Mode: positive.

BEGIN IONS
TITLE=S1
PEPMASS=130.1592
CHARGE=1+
74.0964 229 C4H12N+
78.9968 39
88.9815 39
130.1591 999 precursor
END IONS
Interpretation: The ion is C8H20N+. Retention time: 315 s.

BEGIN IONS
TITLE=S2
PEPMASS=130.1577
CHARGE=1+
74.0965 179 C4H12N+
78.9967 31
86.0967 29 C5H12N+
130.1593 999 precursor
END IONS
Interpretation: The ion is C8H20N+. Class: Organonitrogen compounds. Retention time: 320 s.

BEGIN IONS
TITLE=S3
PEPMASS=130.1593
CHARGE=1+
74.0965 172 C4H12N+
78.9969 15
86.0967 18 C5H12N+
88.9819 17
130.1592 999 precursor
END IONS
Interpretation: The ion is C8H20N+. Retention time: 376 s.

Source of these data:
Sample origin: Pseudo-nitzschia multistriata
Acquired on: Bruker Daltonics maXis series
Run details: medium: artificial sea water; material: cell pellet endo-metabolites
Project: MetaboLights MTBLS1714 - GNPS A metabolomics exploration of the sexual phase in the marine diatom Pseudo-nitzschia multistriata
